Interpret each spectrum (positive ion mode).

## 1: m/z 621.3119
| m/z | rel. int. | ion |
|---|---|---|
| 509.1868 | 999 | C25H35O7P2+ |
| 223.0514 | 949 | C11H12O3P+ |
| 279.1146 | 833 | C15H20O3P+ |
| 453.1240 | 579 | C21H27O7P2+ |
| 510.1908 | 292 |  |
| 271.2052 | 284 | C19H27O+ |
| 215.1424 | 236 | C15H19O+ |
| 335.1779 | 197 |  |
| 565.2501 | 175 | C29H43O7P2+ (loss of C4H8) |
| 297.1266 | 157 |  |
| 241.0614 | 149 | C11H14O4P+ |
| 454.1283 | 141 |  |
| 397.0628 | 134 |  |
| 280.1174 | 129 |  |
| 224.0544 | 121 |  |
| 159.0784 | 78 |  |
| 272.2082 | 75 |  |
| 147.1144 | 67 |  |
| 321.0297 | 64 |  |
| 566.2529 | 60 |  |
| 213.1627 | 58 |  |
| 377.0937 | 56 |  |
ID: Ion C33H51O7P2+, likely [M+H]+ of C33H50O7P2; structure open. Class: Benzene and substituted derivatives. tR 668 s.
Possible structures for C33H50O7P2 [M+H]+ (probability): CC(C)(C)c1ccc(OP2OCC3(CO2)COP(=O)(Oc2ccc(C(C)(C)C)cc2C(C)(C)C)OC3)c(C(C)(C)C)c1: 30%; CC(C)(C)c1ccc(OP2(=O)OCC3(CO2)COP(=O)(c2ccc(C(C)(C)C)cc2C(C)(C)C)OC3)c(C(C)(C)C)c1 (in silico): 4%; not listed: 66%

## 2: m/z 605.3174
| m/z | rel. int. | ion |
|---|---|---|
| 279.1150 | 999 | C15H20O3P+ |
| 223.0510 | 443 | C11H12O3P+ |
| 271.2066 | 278 | C19H27O+ |
| 215.1437 | 185 | C15H19O+ |
| 280.1175 | 183 |  |
| 335.1775 | 159 | C19H28O3P+ |
| 297.1275 | 143 | C22H17O+ |
| 147.1140 | 139 |  |
| 241.0612 | 108 |  |
| 343.0864 | 105 |  |
| 605.3148 | 104 | C33H51O6P2+ precursor |
| 361.0977 | 99 |  |
| 272.2111 | 65 |  |
| 305.0342 | 59 |  |
| 224.0538 | 54 |  |
| 193.0397 | 53 |  |
| 243.1755 | 50 | C17H23O+ |
| 159.0757 | 49 |  |
| 213.1632 | 44 | C16H21+ |
| 287.0257 | 43 |  |
| 159.0205 | 43 |  |
| 225.0627 | 41 |  |
ID: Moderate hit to Bis (2,4-di-tert-butylphenyl) pentaerythritol diphosphite, CC(C)(C)c1ccc(OP2OCC3(CO2)COP(Oc2ccc(C(C)(C)C)cc2C(C)(C)C)OC3)c(C(C)(C)C)c1; C33H50O6P2 as [M+H]+. The formula is firmer than the structure. tR 750 s.

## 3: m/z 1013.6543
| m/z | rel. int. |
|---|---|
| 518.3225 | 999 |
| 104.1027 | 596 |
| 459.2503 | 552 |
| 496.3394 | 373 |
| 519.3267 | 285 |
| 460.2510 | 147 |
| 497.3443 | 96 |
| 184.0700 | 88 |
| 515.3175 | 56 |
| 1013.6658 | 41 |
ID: Composition C48H100N2NaO14P2+; not identified further. Class: Glycerophospholipids. tR 466 s.

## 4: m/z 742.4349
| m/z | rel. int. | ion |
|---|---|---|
| 211.1428 | 999 | C9H17N5O+• |
| 310.2132 | 737 | C16H28N3O3+ |
| 312.1561 | 410 |  |
| 183.1476 | 394 |  |
| 425.2391 | 285 |  |
| 524.3112 | 179 |  |
| 528.3418 | 148 |  |
| 212.1460 | 144 |  |
| 187.1066 | 141 |  |
| 70.0598 | 134 |  |
| 215.1012 | 128 | C7H13N5O3+• |
| 311.2161 | 124 |  |
| 423.2983 | 118 |  |
| 282.2184 | 94 | C15H28N3O2+ |
| 426.2450 | 90 |  |
| 185.1646 | 85 | C10H21N2O+ |
| 213.1570 | 83 |  |
| 496.3129 | 69 |  |
| 313.1587 | 68 |  |
| 529.3398 | 52 |  |
| 395.3009 | 49 |  |
| 397.2500 | 43 | C24H33N2O3+ |
ID: Ion C34H60N7O11+, likely [M+H]+ of C34H59N7O11; structure open. tR 252 s.

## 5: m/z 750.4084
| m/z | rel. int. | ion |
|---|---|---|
| 709.3817 | 999 | C40H50FN8OS+ (loss of C2H3N) |
| 711.3832 | 808 |  |
| 710.3864 | 538 | C40H51FN8OS+• |
| 712.3871 | 227 |  |
| 123.0388 | 164 | C3H8FN2S+ |
| 193.0823 | 117 |  |
| 184.0721 | 108 | C10H13FS+• |
| 209.0770 | 87 |  |
| 693.3479 | 84 | C39H46FN8OS+ (loss of C3H7N) |
| 695.3547 | 76 |  |
| 181.0776 | 75 | C9H10FN2O+ |
| 385.1887 | 72 |  |
| 255.1186 | 71 | C17H16FO+ |
| 387.1997 | 65 |  |
| 321.1716 | 58 | C19H21N4O+ |
| 313.1643 | 57 |  |
| 251.1239 | 57 | C18H16F+ |
| 183.0584 | 56 | C8H11N2OS+ |
| 137.0565 | 56 |  |
| 207.0981 | 56 | C8H11N6O+ |
| 237.1083 | 56 |  |
| 265.1052 | 52 |  |
ID: Precursor ion composition C42H53FN9OS+; no structure assigned. tR 835 s.

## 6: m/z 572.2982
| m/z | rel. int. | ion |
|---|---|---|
| 229.1537 | 999 |  |
| 245.0750 | 343 |  |
| 70.0602 | 310 |  |
| 234.1082 | 157 | C8H16N3O5+ |
| 217.0828 | 151 | C8H13N2O5+ |
| 129.0982 | 129 |  |
| 199.0703 | 126 | C6H9N5O3+• |
| 227.0665 | 110 | C9H11N2O5+ |
| 86.0933 | 82 |  |
| 102.0515 | 79 |  |
| 182.0451 | 60 | C8H8NO4+ |
| 266.1520 | 58 |  |
| 328.2291 | 57 |  |
| 284.1691 | 55 |  |
| 246.0791 | 54 |  |
| 298.1482 | 53 |  |
| 235.1277 | 51 |  |
| 141.1004 | 48 |  |
| 230.1598 | 48 |  |
| 159.0922 | 46 | C10H11N2+ |
| 229.1114 | 45 |  |
| 181.0585 | 44 |  |
ID: Ion C25H42N5O10+, likely [M+H]+ of C25H41N5O10; structure open. tR 219 s.

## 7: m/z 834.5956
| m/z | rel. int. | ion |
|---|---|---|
| 236.2368 | 999 | C16H30N+ |
| 264.2695 | 723 | C18H34N+ |
| 492.4778 | 390 | C32H62NO2+ |
| 184.0742 | 254 |  |
| 254.2476 | 226 | C16H32NO+ |
| 237.2389 | 180 |  |
| 265.2697 | 178 |  |
| 123.0366 | 156 |  |
| 493.4795 | 150 |  |
| 252.2720 | 121 |  |
| 195.0964 | 116 |  |
| 282.2781 | 111 | C18H36NO+ |
| 267.1152 | 106 |  |
| 181.0817 | 102 |  |
| 474.4774 | 99 |  |
| 207.0996 | 76 |  |
| 341.1548 | 76 | C24H21O2+ |
| 399.1735 | 75 |  |
| 293.1357 | 69 |  |
| 494.4803 | 66 |  |
| 443.2232 | 62 | C29H31O4+ |
| 125.0158 | 61 |  |
ID: Ion C44H84NO13+, likely [M+H]+ of C44H83NO13; structure open. Class: Sphingolipids. tR 646 s.

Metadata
Source: Homo sapiens
Acquired on: maXis
Clinical group: cystic fibrosis
Extract: ethyl acetate and methanol
Material: sputum
Method: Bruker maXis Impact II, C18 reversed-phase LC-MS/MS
Dataset: Longitudinal CF Sputum Samples
Keywords: Cystic Fibrosis
